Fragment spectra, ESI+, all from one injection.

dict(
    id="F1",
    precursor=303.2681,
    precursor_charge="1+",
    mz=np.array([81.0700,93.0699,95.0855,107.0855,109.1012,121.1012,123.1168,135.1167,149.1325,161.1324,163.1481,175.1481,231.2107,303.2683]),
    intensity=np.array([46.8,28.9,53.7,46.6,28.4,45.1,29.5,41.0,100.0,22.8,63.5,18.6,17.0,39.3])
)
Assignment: Composition C21H35O+; not identified further. RT 7.0 min.

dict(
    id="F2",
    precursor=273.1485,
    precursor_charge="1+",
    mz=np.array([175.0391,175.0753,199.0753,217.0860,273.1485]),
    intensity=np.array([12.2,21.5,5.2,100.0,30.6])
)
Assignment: Composition C17H21O3+; not identified further. RT 7.0 min.

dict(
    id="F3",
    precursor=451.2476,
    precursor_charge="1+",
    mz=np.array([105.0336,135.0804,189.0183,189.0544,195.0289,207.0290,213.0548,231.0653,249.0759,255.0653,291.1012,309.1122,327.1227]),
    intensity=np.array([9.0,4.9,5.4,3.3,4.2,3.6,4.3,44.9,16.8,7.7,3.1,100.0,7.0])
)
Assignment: Composition C28H35O5+; not identified further. Likely class: Benzene and substituted derivatives. RT 7.0 min.

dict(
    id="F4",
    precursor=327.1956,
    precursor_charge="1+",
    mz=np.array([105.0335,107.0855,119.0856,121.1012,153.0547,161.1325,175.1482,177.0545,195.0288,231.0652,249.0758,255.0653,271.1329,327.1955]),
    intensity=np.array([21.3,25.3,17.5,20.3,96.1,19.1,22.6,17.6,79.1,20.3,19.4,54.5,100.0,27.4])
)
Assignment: Composition C21H27O3+; not identified further. RT 7.0 min.

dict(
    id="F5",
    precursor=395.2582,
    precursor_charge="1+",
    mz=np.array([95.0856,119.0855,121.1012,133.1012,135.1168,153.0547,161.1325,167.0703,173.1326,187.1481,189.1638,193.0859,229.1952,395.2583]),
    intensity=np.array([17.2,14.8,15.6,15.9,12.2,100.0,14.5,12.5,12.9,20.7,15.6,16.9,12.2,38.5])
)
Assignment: Composition C26H35O3+; not identified further. RT 7.0 min.

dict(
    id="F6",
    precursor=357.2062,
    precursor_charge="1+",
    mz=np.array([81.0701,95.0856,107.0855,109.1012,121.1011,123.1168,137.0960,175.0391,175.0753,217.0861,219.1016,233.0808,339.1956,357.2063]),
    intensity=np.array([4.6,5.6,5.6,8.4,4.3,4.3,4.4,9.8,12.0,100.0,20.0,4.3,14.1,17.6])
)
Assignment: Composition C22H29O4+; not identified further. RT 7.1 min.

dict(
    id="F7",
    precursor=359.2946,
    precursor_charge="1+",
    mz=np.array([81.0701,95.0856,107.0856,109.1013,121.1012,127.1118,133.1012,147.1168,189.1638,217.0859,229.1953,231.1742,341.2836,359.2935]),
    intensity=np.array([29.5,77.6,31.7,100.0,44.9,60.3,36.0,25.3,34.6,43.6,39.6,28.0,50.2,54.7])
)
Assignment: Composition C24H39O2+; not identified further. RT 7.1 min.

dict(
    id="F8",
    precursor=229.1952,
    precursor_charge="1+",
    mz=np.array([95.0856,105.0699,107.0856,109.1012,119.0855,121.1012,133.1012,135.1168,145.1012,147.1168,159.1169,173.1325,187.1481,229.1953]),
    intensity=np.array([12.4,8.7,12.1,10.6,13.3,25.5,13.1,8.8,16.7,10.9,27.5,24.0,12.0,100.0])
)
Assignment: Composition C17H25+; not identified further. RT 7.1 min.

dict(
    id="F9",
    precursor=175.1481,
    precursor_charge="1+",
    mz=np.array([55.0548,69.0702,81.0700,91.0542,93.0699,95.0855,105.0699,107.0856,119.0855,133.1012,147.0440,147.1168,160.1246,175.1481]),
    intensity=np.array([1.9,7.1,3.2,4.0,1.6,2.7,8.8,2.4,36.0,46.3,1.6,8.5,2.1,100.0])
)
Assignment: Composition C13H19+; not identified further. RT 7.1 min.
Chance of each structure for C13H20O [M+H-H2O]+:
- 2,5,5-trimethyl-1,3,6,7-tetrahydronaphthalen-2-ol, CC1(O)CC=C2C(=CCCC2(C)C)C1 (0.12)
- CC1=CC2=CC(O)CC(C)(C)C2CC1 (in silico) (0.03)
- none of these (0.85)

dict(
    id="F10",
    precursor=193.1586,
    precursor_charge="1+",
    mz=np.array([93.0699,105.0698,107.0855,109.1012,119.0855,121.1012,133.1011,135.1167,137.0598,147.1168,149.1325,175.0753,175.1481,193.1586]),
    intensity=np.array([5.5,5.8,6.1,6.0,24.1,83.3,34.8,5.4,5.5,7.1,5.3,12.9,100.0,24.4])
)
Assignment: Composition C13H21O+; not identified further. RT 7.1 min.

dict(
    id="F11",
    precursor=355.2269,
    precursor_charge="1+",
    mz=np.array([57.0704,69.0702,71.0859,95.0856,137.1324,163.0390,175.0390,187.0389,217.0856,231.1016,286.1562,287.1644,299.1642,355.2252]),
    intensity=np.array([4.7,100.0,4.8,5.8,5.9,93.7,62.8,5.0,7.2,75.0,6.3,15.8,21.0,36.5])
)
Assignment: Composition C23H31O3+; not identified further. RT 7.1 min.

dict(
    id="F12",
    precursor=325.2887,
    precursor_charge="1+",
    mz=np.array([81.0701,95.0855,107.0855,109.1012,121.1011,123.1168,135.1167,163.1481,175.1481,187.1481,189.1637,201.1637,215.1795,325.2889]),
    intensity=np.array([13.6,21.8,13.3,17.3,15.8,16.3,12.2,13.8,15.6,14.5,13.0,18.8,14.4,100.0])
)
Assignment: Composition C24H37+; not identified further. RT 7.1 min.

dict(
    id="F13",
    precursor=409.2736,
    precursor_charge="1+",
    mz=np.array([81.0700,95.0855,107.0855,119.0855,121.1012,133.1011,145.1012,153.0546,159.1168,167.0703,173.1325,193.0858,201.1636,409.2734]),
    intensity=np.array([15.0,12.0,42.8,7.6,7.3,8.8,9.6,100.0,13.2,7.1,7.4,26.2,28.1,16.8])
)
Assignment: Composition C27H37O3+; not identified further. RT 7.2 min.

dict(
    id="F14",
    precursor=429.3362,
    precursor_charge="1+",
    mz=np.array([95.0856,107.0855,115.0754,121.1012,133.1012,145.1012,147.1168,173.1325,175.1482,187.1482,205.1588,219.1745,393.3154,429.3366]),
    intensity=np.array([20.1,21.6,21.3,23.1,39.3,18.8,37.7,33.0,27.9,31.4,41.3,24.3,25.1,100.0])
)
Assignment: Composition C28H45O3+; not identified further. RT 7.2 min.

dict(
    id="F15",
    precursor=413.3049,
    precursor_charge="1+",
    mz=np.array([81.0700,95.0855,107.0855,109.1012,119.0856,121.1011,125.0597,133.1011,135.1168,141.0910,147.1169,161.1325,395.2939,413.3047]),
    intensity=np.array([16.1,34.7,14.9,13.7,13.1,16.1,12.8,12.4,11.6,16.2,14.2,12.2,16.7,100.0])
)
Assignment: Composition C27H41O3+; not identified further. RT 7.2 min.

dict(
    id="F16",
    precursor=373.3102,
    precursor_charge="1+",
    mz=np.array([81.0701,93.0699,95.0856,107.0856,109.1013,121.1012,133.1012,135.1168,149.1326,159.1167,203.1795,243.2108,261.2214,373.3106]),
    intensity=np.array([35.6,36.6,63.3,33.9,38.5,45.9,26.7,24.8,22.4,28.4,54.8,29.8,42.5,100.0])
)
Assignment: Composition C25H41O2+; not identified further. Likely class: Prenol lipids. RT 7.2 min.

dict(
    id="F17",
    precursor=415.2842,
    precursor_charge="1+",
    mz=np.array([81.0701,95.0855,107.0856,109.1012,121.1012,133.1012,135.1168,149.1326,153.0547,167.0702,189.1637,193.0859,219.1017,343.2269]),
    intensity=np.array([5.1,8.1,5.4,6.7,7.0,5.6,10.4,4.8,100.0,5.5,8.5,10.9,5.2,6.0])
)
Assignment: Composition C26H39O4+; not identified further. RT 7.2 min.

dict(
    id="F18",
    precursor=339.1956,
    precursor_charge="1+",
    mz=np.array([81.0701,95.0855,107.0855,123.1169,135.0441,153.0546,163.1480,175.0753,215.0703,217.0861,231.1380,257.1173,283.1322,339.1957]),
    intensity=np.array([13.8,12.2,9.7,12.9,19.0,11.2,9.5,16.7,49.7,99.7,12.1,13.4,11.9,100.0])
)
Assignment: Composition C22H27O3+; not identified further. RT 7.3 min.

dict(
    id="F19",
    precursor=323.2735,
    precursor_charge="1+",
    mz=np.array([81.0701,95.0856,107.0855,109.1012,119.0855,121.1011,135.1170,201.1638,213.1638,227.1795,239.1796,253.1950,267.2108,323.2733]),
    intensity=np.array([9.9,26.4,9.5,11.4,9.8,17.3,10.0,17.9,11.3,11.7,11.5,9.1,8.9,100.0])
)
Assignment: Composition C24H35+; not identified further. RT 7.3 min.

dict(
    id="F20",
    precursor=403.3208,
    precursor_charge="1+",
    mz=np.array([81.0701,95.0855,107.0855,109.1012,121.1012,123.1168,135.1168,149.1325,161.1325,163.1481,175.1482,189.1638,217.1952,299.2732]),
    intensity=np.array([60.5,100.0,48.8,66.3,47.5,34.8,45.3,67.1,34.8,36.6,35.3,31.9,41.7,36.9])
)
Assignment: Composition C26H43O3+; not identified further. RT 7.3 min.

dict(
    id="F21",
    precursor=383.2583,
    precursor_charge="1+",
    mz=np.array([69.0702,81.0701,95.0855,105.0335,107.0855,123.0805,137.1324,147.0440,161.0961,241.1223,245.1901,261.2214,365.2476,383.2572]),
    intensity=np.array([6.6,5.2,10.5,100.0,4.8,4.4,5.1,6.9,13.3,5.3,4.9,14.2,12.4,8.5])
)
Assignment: Composition C25H35O3+; not identified further. RT 7.4 min.

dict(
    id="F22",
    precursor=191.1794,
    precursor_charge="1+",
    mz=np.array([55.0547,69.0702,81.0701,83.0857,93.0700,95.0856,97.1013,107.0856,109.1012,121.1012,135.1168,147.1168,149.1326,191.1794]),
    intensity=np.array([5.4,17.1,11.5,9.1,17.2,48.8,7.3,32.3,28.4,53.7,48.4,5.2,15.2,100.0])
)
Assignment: Composition C14H23+; not identified further. RT 7.4 min.

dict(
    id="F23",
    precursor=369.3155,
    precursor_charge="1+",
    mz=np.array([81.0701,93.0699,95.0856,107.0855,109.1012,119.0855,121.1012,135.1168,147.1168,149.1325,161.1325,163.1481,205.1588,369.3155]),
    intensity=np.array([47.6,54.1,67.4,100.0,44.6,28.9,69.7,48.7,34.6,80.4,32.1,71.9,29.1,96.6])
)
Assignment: Composition C26H41O+; not identified further. RT 7.4 min.

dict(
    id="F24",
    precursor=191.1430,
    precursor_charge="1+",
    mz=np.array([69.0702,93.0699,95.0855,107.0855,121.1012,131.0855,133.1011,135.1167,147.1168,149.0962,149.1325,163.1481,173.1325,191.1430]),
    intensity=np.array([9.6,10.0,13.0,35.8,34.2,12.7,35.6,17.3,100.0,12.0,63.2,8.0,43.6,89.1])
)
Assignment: Level 3: related to the [M+H-2H2O]+ ion of Dihydrojasmonic Acid, CCCCCC1C(=O)CCC1CC(=O)O, with +CH2 (+14.0157 Da). That gives C13H19O+. Likely change: one more CH2 (methylated form or homolog). RT 7.4 min.

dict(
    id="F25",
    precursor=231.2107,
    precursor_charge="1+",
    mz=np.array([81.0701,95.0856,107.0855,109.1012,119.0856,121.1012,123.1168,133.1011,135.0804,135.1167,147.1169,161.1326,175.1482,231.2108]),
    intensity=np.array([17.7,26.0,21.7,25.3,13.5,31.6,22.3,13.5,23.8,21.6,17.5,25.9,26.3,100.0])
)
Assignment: Composition C17H27+; not identified further. RT 7.5 min.
Chance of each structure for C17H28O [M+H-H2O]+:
- OC1(C2CCC3CCCCC3C2)C2CCCCC21 (0.05)
- 8-(cyclohepten-1-yl)spiro[4.5]decan-8-ol, OC1(C2=CCCCCC2)CCC2(CCCC2)CC1 (0.05)
- di(cycloocten-1-yl)methanol, OC(C1=CCCCCCC1)C1=CCCCCCC1 (0.04)
- none of these (0.86)

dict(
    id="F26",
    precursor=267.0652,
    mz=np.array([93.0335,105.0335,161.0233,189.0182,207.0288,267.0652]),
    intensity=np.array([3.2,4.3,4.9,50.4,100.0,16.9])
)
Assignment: Unknown. RT 7.5 min.

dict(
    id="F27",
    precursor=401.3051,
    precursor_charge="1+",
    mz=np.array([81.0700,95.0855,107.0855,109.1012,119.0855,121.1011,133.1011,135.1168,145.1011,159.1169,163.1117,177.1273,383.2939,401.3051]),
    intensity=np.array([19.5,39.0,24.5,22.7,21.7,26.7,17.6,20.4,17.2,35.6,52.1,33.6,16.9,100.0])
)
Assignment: Composition C26H41O3+; not identified further. RT 7.5 min.

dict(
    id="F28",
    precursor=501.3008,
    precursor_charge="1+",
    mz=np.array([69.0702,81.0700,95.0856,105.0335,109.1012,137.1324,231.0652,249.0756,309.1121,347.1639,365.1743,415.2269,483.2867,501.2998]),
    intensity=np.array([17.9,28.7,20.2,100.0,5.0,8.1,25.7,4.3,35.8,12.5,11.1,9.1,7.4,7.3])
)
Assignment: Composition C33H41O4+; not identified further. RT 7.6 min.

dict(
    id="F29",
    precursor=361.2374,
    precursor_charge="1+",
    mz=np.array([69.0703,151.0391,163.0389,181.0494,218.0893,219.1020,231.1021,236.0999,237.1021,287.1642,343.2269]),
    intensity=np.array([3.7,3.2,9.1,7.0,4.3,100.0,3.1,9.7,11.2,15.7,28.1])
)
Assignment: Composition C22H33O4+; not identified further. RT 7.6 min.

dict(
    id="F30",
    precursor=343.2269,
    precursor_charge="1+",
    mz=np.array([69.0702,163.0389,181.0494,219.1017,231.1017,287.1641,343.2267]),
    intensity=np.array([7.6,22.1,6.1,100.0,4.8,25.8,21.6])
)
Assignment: Composition C22H31O3+; not identified further. RT 7.6 min.

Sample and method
Source given for the study: environmental samples
Instrument: Q Exactive
Study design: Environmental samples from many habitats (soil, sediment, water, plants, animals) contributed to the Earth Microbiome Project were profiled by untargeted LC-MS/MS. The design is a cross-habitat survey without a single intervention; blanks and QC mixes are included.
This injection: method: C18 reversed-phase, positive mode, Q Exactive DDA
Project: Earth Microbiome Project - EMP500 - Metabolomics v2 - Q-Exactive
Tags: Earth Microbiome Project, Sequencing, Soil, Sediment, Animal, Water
